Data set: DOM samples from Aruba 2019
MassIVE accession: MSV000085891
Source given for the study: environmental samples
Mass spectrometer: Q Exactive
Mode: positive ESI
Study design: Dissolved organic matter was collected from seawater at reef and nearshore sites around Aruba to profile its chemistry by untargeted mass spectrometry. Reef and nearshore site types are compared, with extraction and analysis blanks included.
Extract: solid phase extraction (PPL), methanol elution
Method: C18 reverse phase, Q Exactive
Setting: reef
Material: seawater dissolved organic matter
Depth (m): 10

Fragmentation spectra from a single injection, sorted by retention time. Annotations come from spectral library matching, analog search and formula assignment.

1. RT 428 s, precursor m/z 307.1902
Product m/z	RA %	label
95.086	4	C7H11+
105.070	4	C8H9+
109.065	9	C7H9O+
119.086	5	C9H11+
123.081	16	C8H11O+
145.101	5	C11H13+
147.117	4	C11H15+
151.075	100	C9H11O2+
171.117	4	C13H15+
189.127	28	C13H17O+
207.138	41	C13H19O2+
213.127	4	C15H17O+ loss of C3H10O3
249.149	5	C15H21O3+ loss of C3H6O
271.169	7	C18H23O2+ loss of 2 H2O
289.144	4
289.179	13	C18H25O3+ loss of H2O
307.189	26	C18H27O4+ precursor
ID: The ion is C18H27O4+. Estimated probability 1.00.

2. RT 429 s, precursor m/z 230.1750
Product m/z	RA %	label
107.086	17	C8H11+
111.081	7	C7H11O+
119.086	14	C9H11+
121.101	11	C9H13+
125.096	7	C8H13O+
130.123	8
133.101	8	C10H13+ loss of C2H11NO3
135.081	13	C9H11O+ loss of C3H13NO2
135.117	17	C10H15+ loss of C2H9NO3
149.132	8	C11H17+ loss of CH7NO3
153.091	15	C9H13O2+ loss of C3H11NO
159.117	12	C12H15+ loss of H9NO3
170.154	23	C10H20NO+ loss of C2H4O2
177.128	39	C12H17O+ loss of 2 H2O + NH3
183.998	19
195.138	64	C12H19O2+ loss of H2O + NH3
198.149	100	C11H20NO2+ loss of CH4O
211.993	48
212.201	13
213.113	7
213.149	13	C12H21O3+ loss of NH3
230.173	7	C12H24NO3+ precursor
ID: The ion is C12H24NO3+. Estimated probability 1.00.

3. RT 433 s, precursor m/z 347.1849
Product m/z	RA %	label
81.071	8	C6H9+
93.070	8	C7H9+
95.086	8	C7H11+
107.086	11	C8H11+
109.065	8	C7H9O+
109.101	9	C8H13+
119.086	9	C9H11+
133.102	8	C10H13+
135.081	9	C9H11O+
145.101	11	C11H13+
149.096	7	C10H13O+
159.117	8	C12H15+
171.117	8	C13H15+
187.112	7	C13H15O+
251.090	13
255.138	7	C17H19O2+ loss of C3H8O3
283.169	15	C19H23O2+ loss of CH2O2 + H2O
301.180	12	C19H25O3+ loss of CH2O2
311.165	12	C20H23O3+ loss of 2 H2O
329.137	10
329.174	30	C20H25O4+ loss of H2O
347.184	100	C20H27O5+ precursor
ID: The ion is C20H27O5+. Estimated probability 0.99.

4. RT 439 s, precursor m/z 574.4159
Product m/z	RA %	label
75.045	11	C3H7O2+
89.060	20	C4H9O2+
97.065	7	C6H9O+
99.081	8	C6H11O+
101.096	6	C6H13O+
103.076	6	C5H11O2+
113.060	8	C6H9O2+
115.076	27	C6H11O2+
117.091	100	C6H13O2+
133.086	38	C6H13O3+
173.117	9	C9H17O3+
175.133	38	C9H19O3+
191.128	11	C9H19O4+
202.212	5
218.000	6
233.174	20	C12H25O4+
243.975	5
298.142	6
ID: Likely formula C27H56O11 ([M+NH4]+, ion C27H60NO11+). Class: Organooxygen compounds. Estimated probability 0.95.
Chance of each structure for C27H56O11 [M+NH4]+: CC(O)COC(C)COC(C)COC(C)COC(C)COC(C)COC(C)COC(C)COC(CO)CO (in silico) (0.07); CC(CO)OCC(C)OCC(C)OCC(C)OCC(C)OCC(C)OCC(C)OCCOCCOCCO (in silico) (0.07); something else (0.86)

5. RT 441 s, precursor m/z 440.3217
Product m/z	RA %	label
97.065	23	C6H9O+
115.076	100	C6H11O2+
117.091	13	C6H13O2+
175.133	6	C9H19O3+
359.185	4
387.179	4
405.188	9
423.201	4
ID: Likely formula C21H42O8 ([M+NH4]+, ion C21H46NO8+). Class: Organooxygen compounds. Estimated probability 0.93.

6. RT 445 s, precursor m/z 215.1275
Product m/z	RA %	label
83.050	33	C5H7O+
101.060	93	C5H9O2+
111.044	100	C6H7O2+
129.055	94	C6H9O3+ loss of C5H10O
147.065	44	C6H11O4+ loss of C5H8
169.122	5	C10H17O2+ loss of CH2O2
179.106	6	C11H15O2+ loss of 2 H2O
197.117	4	C11H17O3+ loss of H2O
198.050	50
215.127	66	C11H19O4+ precursor
ID: The ion is C11H19O4+. Estimated probability 1.00.

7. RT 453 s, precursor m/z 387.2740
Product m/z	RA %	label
81.070	68	C6H9+
83.086	34	C6H11+
85.101	43	C6H13+
93.070	61	C7H9+
95.086	89	C7H11+
105.070	38	C8H9+
107.086	63	C8H11+
109.101	63	C8H13+
113.096	35	C7H13O+
119.086	55	C9H11+
121.101	100	C9H13+
123.081	35	C8H11O+
133.101	43	C10H13+
135.081	38	C9H11O+
135.117	45	C10H15+
147.080	33	C10H11O+
147.117	44	C11H15+
149.133	43	C11H17+
165.129	37	C11H17O+
277.216	98	C18H29O2+
295.226	47
369.169	77
ID: Tentative composition C21H39O6+. Estimated probability 0.65.

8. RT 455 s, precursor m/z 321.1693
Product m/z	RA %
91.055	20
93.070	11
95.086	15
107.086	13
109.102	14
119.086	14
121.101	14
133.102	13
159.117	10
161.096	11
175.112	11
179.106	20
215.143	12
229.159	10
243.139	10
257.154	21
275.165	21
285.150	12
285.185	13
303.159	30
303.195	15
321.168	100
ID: No annotation.

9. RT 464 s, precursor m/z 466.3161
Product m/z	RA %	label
76.040	21	C2H6NO2+
107.086	8	C8H11+
145.101	7	C11H13+
147.117	6	C11H15+
157.101	8	C12H13+
158.081	19	C7H12NO3+ from *C(C)CCC(=O)NCC(=O)O
159.117	11	C12H15+
171.117	6	C13H15+
185.132	8	C14H17+
199.148	14	C15H19+
209.132	37	C16H17+
211.148	10	C16H19+
213.163	19	C16H21+
223.148	7	C17H19+
225.163	9	C17H21+
227.143	24	C16H19O+
227.178	13
241.195	8	C18H25+
319.242	44	C24H31+
337.252	74	C24H33O+
412.284	100	C26H38NO3+ loss of 3 H2O
430.295	14	C26H40NO4+ loss of 2 H2O
ID: [M+H]+, C26H43NO6, CC(CCC(=O)NCC(=O)O)C1CCC2C3C(O)CC4CC(O)CCC4(C)C3CC(O)C12C, glycocholic acid [level 2]. Belongs to Lipids and lipid-like molecules / Steroids and steroid derivatives.

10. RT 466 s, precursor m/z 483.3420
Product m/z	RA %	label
76.040	9	C2H6NO2+
158.081	9	C7H12NO3+ from *C(C)CCC(=O)NCC(=O)O
159.117	5	C12H15+
199.148	5	C15H19+
209.132	15	C16H17+
213.164	9	C16H21+
227.143	12	C16H19O+
227.178	6
319.242	26	C24H31+
337.252	48	C24H33O+
412.284	100	C26H38NO3+ loss of H9NO3
430.295	38	C26H40NO4+ loss of 2 H2O + NH3
448.305	9
466.316	5
ID: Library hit: glycocholic acid; C26H43NO6; [M+NH4]+; CC(CCC(=O)NCC(=O)O)C1CCC2C3C(O)CC4CC(O)CCC4(C)C3CC(O)C12C. Compound class: Lipids and lipid-like molecules > Steroids and steroid derivatives.

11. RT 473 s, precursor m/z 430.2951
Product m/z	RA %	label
76.040	23	C2H6NO2+
95.086	12	C7H11+
107.086	11	C8H11+
133.101	10	C10H13+
145.102	10	C11H13+
147.117	9	C11H15+
157.102	13	C12H13+
158.081	23	C7H12NO3+
159.116	12	C12H15+
173.133	10	C13H17+
183.117	9	C14H15+
199.148	20	C15H19+
209.133	32	C16H17+
211.149	9	C16H19+
213.164	23	C16H21+
225.163	11	C17H21+
227.143	26	C16H19O+
227.179	16
319.242	44	C24H31+
337.252	75	C24H33O+ loss of C2H7NO3
412.285	100	C26H38NO3+ loss of H2O
430.297	9	C26H40NO4+ precursor
ID: The ion is C26H40NO4+. Class: Steroids and steroid derivatives. Estimated probability 1.00.

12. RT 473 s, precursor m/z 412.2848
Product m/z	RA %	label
76.040	24	C2H6NO2+
81.070	19	C6H9+
87.044	39	C4H7O2+
95.086	23	C7H11+
107.086	23	C8H11+
119.086	23	C9H11+
121.101	18	C9H13+
133.101	22	C10H13+
145.102	23	C11H13+
157.102	25	C12H13+
158.081	45	C7H12NO3+
159.117	24	C12H15+
209.133	41	C16H17+
213.163	31
227.143	24	C16H19O+
227.180	22	C17H23+
319.243	54	C24H31+ loss of C2H7NO3
337.253	100	C24H33O+ loss of C2H5NO2
359.186	18
377.198	30
395.206	19
412.285	89	C26H38NO3+ precursor
ID: The ion is C26H38NO3+. Class: Steroids and steroid derivatives. Possibly formed in the source. Estimated probability 0.99.
